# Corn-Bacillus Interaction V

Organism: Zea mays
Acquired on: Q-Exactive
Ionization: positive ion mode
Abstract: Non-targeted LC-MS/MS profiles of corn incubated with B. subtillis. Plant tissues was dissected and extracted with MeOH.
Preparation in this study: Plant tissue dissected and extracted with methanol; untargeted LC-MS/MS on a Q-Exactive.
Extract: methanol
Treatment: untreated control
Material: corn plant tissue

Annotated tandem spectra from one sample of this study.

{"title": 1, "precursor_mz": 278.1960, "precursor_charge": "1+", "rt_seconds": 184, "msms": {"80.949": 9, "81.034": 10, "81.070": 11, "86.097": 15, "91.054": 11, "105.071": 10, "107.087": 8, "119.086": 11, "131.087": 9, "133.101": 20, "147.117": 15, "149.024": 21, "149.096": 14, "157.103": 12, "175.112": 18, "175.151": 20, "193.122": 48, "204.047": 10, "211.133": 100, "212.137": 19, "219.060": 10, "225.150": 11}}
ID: Likely formula C13H24O5 ([M+NH4]+, ion C13H28NO5+).
Peak assignments: 211.133 C12H19O3+; 193.122 C12H17O2+; 175.112 C12H15O+; 149.096 C10H13O+; 147.117 C11H15+; 119.086 C9H11+; 91.054 C7H7+; 81.070 C6H9+; 81.034 C5H5O+

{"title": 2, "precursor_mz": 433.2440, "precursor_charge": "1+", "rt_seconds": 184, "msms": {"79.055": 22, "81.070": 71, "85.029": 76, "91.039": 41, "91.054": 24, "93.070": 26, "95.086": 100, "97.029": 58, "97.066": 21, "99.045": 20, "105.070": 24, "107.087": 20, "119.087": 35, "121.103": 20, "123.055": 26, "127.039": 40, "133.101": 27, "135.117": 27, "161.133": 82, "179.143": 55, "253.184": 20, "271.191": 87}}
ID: Ion formula C21H37O9+; adduct and structure open. Another ion of the same compound would help confirm this.
Peak assignments: 271.191 C15H27O4+; 179.143 C12H19O+; 161.133 C12H17+; 135.117 C10H15+; 127.039 C6H7O3+; 105.070 C8H9+; 99.045 C5H7O2+; 97.066 C6H9O+; 97.029 C5H5O2+; 95.086 C7H11+; 93.070 C7H9+; 91.054 C7H7+; 91.039 C3H7O3+; 85.029 C4H5O2+; 81.070 C6H9+; 79.055 C6H7+

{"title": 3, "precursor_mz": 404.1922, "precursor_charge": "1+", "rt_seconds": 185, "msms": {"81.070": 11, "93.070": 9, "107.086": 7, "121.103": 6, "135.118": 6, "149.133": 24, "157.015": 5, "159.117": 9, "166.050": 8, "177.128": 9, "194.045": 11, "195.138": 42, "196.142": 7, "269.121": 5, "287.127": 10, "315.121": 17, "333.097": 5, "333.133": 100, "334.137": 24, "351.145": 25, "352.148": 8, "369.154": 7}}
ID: Likely formula C18H26O9 ([M+NH4]+, ion C18H30NO9+).
Peak assignments: 369.154 C18H25O8+; 351.145 C18H23O7+; 333.133 C18H21O6+; 315.121 C18H19O5+; 287.127 C17H19O4+; 195.138 C12H19O2+; 194.045 C9H8NO4+; 177.128 C12H17O+; 166.050 C8H8NO3+; 159.117 C12H15+; 149.133 C11H17+; 107.086 C8H11+; 93.070 C7H9+; 81.070 C6H9+

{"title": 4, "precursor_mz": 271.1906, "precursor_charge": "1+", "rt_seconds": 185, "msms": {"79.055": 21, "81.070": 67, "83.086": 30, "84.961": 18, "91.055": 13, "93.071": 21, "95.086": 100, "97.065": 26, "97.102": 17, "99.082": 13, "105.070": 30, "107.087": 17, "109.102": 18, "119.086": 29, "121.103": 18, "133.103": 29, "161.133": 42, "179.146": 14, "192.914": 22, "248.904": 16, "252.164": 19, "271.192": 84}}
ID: Ion formula C15H27O4+; adduct and structure open.
Peak assignments: 271.192 C15H27O4+ (precursor); 161.133 C12H17+; 119.086 C9H11+; 105.070 C8H9+; 97.102 C7H13+; 97.065 C6H9O+; 95.086 C7H11+; 93.071 C7H9+; 91.055 C7H7+; 83.086 C6H11+; 81.070 C6H9+; 79.055 C6H7+

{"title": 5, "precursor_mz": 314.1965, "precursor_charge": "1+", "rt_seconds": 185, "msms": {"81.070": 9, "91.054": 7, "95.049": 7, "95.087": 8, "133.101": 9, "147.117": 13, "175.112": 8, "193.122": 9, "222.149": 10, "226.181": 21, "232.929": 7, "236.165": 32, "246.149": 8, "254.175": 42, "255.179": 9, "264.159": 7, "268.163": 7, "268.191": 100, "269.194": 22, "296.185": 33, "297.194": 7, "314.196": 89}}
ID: Ion formula probably C16H28NO5+.
Peak assignments: 314.196 C16H28NO5+ (precursor); 296.185 C16H26NO4+; 268.191 C15H26NO3+; 264.159 C15H22NO3+; 254.175 C14H24NO3+; 246.149 C15H20NO2+; 236.165 C14H22NO2+; 226.181 C13H24NO2+; 222.149 C13H20NO2+; 193.122 C12H17O2+; 147.117 C11H15+; 95.087 C7H11+; 95.049 C6H7O+; 91.054 C7H7+; 81.070 C6H9+

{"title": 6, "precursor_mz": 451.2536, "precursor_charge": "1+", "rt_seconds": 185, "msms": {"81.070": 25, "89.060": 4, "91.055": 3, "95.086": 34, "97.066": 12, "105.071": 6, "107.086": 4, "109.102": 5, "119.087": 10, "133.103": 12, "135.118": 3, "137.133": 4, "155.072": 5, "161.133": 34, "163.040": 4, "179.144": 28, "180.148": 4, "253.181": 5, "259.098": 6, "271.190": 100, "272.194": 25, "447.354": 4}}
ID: Likely formula C21H38O10 ([M+H]+, ion C21H39O10+).
Peak assignments: 271.190 C15H27O4+; 253.181 C15H25O3+; 179.144 C12H19O+; 161.133 C12H17+; 137.133 C10H17+; 109.102 C8H13+; 95.086 C7H11+; 89.060 C4H9O2+; 81.070 C6H9+

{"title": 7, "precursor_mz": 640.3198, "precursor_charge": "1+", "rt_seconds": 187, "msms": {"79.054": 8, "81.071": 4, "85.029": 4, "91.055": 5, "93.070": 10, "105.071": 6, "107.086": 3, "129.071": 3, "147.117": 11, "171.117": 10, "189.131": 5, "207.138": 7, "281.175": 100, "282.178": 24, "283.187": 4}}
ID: Likely formula C28H46O15 ([M+NH4]+, ion C28H50NO15+).
Peak assignments: 281.175 C16H25O4+; 207.138 C13H19O2+; 171.117 C13H15+; 147.117 C11H15+; 93.070 C7H9+; 91.055 C7H7+; 79.054 C6H7+

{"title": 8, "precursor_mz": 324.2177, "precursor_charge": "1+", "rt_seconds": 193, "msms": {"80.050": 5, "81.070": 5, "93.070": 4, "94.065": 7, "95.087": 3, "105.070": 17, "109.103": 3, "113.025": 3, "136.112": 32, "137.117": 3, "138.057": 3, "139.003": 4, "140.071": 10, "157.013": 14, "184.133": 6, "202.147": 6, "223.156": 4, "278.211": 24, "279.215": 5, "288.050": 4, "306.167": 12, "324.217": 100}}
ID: Ion formula C18H30NO4+; adduct and structure open.
Structure candidates for C18H29NO4 [M+H]+, most likely first: JA-L-Ile, CCC=CCC1C(=O)CCC1CC(=O)NC(C(=O)O)C(C)CC (14%); something else (86%)
Peak assignments: 324.217 C18H30NO4+ (precursor); 278.211 C17H28NO2+; 223.156 C13H21NO2+•; 184.133 C10H18NO2+; 140.071 C7H10NO2+; 136.112 C9H14N+; 105.070 C8H9+; 94.065 C6H8N+; 93.070 C7H9+; 81.070 C6H9+; 80.050 C5H6N+

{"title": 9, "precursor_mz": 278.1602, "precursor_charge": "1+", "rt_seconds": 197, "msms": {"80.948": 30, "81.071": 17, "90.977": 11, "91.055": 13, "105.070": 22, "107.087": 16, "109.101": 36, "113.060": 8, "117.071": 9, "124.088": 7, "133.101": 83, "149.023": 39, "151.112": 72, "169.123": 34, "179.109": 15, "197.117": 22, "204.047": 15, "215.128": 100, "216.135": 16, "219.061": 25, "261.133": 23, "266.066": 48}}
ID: Likely formula C12H20O6 ([M+NH4]+, ion C12H24NO6+).
Peak assignments: 261.133 C12H21O6+; 215.128 C11H19O4+; 197.117 C11H17O3+; 169.123 C10H17O2+; 151.112 C10H15O+; 149.023 C8H5O3+; 117.071 C9H9+; 113.060 C6H9O2+; 109.101 C8H13+; 105.070 C8H9+; 91.055 C7H7+; 81.071 C6H9+

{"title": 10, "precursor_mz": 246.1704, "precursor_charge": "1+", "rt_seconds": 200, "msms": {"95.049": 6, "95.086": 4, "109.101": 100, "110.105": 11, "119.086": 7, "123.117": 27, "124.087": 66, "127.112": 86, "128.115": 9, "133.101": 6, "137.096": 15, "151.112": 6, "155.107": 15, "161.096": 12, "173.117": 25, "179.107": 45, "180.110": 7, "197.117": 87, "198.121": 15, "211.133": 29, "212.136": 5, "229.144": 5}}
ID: Likely formula C12H20O4 ([M+NH4]+, ion C12H24NO4+).
Peak assignments: 229.144 C12H21O4+; 211.133 C12H19O3+; 197.117 C11H17O3+; 179.107 C11H15O2+; 173.117 C9H17O3+; 161.096 C11H13O+; 155.107 C9H15O2+; 151.112 C10H15O+; 137.096 C9H13O+; 127.112 C8H15O+; 123.117 C9H15+; 119.086 C9H11+; 109.101 C8H13+; 95.049 C6H7O+

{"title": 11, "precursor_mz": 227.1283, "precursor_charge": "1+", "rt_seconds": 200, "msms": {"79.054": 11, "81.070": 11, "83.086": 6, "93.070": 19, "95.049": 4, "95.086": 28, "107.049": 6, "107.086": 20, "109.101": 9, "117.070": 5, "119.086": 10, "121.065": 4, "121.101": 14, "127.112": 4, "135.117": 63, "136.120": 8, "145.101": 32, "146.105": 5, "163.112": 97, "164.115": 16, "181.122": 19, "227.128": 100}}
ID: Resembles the [M+H]+ spectrum of Piliformic-acid (CCCCCC=C(C(=O)O)C(C)C(=O)O, m/z 215.1278); the precursor differs by +C. Likely C12H18O4, observed as [M+H]+. The formula is firmer than the structure.
Peak assignments: 227.128 C12H19O4+ (precursor); 163.112 C11H15O+; 145.101 C11H13+; 135.117 C10H15+; 121.065 C8H9O+; 119.086 C9H11+; 117.070 C9H9+; 107.086 C8H11+; 95.086 C7H11+

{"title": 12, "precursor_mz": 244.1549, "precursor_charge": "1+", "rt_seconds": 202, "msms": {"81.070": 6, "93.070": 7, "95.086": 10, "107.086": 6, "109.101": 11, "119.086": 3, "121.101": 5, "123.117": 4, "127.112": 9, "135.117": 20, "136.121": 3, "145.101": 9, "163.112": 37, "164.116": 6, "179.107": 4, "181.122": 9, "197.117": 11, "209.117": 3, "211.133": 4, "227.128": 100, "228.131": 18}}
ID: Likely formula C12H18O4 ([M+NH4]+, ion C12H22NO4+).
Peak assignments: 227.128 C12H19O4+; 197.117 C11H17O3+; 181.122 C11H17O2+; 179.107 C11H15O2+; 163.112 C11H15O+; 145.101 C11H13+; 135.117 C10H15+; 127.112 C8H15O+; 109.101 C8H13+; 107.086 C8H11+; 95.086 C7H11+; 93.070 C7H9+; 81.070 C6H9+

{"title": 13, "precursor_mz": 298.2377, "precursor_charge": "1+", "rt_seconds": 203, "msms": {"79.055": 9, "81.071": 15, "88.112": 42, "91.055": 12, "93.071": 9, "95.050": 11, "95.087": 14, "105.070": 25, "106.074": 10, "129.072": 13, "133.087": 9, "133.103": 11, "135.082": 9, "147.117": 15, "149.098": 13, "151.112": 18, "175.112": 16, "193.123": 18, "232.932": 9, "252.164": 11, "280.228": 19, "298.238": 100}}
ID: Ion formula C17H32NO3+; adduct and structure open.
Peak assignments: 298.238 C17H32NO3+ (precursor); 280.228 C17H30NO2+; 151.112 C10H15O+; 147.117 C11H15+; 105.070 C8H9+; 95.087 C7H11+; 88.112 C5H14N+; 81.071 C6H9+; 79.055 C6H7+

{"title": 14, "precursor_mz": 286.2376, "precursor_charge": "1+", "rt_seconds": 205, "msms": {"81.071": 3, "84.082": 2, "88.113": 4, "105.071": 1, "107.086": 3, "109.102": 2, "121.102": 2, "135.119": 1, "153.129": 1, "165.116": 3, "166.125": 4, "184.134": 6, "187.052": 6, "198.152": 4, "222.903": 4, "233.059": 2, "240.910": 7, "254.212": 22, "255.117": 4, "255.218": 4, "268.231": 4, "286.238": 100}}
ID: Ion formula C16H32NO3+; adduct and structure open. May be an in-source fragment.
Peak assignments: 286.238 C16H32NO3+ (precursor); 254.212 C15H28NO2+; 184.134 C10H18NO2+; 109.102 C8H13+; 107.086 C8H11+; 105.071 C8H9+; 88.113 C5H14N+; 84.082 C5H10N+; 81.071 C6H9+

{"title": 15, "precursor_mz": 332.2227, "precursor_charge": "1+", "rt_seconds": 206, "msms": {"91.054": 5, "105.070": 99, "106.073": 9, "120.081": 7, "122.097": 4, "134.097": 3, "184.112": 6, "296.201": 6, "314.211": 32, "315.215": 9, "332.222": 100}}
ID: Ion formula C20H30NO3+; adduct and structure open.
Peak assignments: 332.222 C20H30NO3+ (precursor); 314.211 C20H28NO2+; 296.201 C20H26NO+; 184.112 C13H14N+; 120.081 C8H10N+; 105.070 C8H9+; 91.054 C7H7+

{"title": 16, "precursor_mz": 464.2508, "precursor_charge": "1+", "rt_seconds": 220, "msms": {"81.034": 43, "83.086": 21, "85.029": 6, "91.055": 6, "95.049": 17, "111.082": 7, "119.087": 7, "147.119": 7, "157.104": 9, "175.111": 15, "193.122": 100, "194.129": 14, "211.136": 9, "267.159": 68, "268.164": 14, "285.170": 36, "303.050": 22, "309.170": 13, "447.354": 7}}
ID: Likely formula C21H34O10 ([M+NH4]+, ion C21H38NO10+).
Peak assignments: 285.170 C15H25O5+; 267.159 C15H23O4+; 193.122 C12H17O2+; 175.111 C12H15O+; 95.049 C6H7O+; 91.055 C7H7+; 85.029 C4H5O2+; 83.086 C6H11+; 81.034 C5H5O+

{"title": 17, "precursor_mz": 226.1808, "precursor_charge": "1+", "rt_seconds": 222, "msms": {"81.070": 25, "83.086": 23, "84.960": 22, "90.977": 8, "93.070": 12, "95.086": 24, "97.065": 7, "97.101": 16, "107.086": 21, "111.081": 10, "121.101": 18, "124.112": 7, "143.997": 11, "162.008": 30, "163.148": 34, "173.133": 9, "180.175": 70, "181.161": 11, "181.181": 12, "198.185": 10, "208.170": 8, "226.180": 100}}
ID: Ion formula C13H24NO2+; adduct and structure open.
Structure candidates, most likely first: 13-amino-13-oxotridecanoic acid, NC(=O)CCCCCCCCCCCC(=O)O as [M+H-H2O]+ (in silico) (7%); 12-cyanododecanoic acid, N#CCCCCCCCCCCCC(=O)O as [M+H]+ (4%); something else (89%)
Peak assignments: 226.180 C13H24NO2+ (precursor); 208.170 C13H22NO+; 198.185 C12H24NO+; 180.175 C12H22N+; 173.133 C13H17+; 163.148 C12H19+; 124.112 C8H14N+; 111.081 C7H11O+; 107.086 C8H11+; 97.101 C7H13+; 97.065 C6H9O+; 95.086 C7H11+; 93.070 C7H9+; 83.086 C6H11+; 81.070 C6H9+

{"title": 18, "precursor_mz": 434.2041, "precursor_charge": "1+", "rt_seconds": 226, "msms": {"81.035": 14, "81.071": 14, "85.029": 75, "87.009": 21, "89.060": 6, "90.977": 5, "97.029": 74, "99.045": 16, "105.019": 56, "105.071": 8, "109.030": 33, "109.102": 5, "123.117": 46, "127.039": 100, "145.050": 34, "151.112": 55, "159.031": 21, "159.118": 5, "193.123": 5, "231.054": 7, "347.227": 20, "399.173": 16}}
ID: Ion formula C19H32NO10+; adduct and structure open.
Peak assignments: 193.123 C12H17O2+; 159.031 C9H5NO2+•; 151.112 C10H15O+; 145.050 C6H9O4+; 127.039 C6H7O3+; 123.117 C9H15+; 109.102 C8H13+; 105.019 C3H5O4+; 97.029 C5H5O2+; 89.060 C4H9O2+; 87.009 C3H3O3+; 85.029 C4H5O2+; 81.071 C6H9+

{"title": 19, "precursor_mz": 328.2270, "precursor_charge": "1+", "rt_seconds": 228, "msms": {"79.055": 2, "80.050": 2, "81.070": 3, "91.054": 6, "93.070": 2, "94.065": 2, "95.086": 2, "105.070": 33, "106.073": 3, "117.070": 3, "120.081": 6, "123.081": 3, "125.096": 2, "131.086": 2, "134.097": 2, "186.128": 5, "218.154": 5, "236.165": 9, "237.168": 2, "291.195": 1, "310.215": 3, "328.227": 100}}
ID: Ion C21H30NO2+; neutral C21H29NO2, RDBE 8; structure open.
Peak assignments: 328.227 C21H30NO2+ (precursor); 310.215 C21H28NO+; 236.165 C14H22NO2+; 218.154 C14H20NO+; 186.128 C13H16N+; 134.097 C9H12N+; 131.086 C10H11+; 125.096 C8H13O+; 123.081 C8H11O+; 120.081 C8H10N+; 117.070 C9H9+; 105.070 C8H9+; 95.086 C7H11+; 94.065 C6H8N+; 93.070 C7H9+; 91.054 C7H7+; 81.070 C6H9+; 80.050 C5H6N+; 79.055 C6H7+

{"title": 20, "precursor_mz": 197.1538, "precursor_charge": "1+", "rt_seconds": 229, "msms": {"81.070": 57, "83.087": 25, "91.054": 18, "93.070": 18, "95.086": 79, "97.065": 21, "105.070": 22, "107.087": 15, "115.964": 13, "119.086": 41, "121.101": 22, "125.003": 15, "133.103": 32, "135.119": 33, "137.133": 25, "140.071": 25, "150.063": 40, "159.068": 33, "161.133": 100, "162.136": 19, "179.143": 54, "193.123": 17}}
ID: Ion formula C12H21O2+; adduct and structure open.
Peak assignments: 179.143 C12H19O+; 161.133 C12H17+; 137.133 C10H17+; 119.086 C9H11+; 105.070 C8H9+; 97.065 C6H9O+; 95.086 C7H11+; 93.070 C7H9+; 91.054 C7H7+; 83.087 C6H11+; 81.070 C6H9+
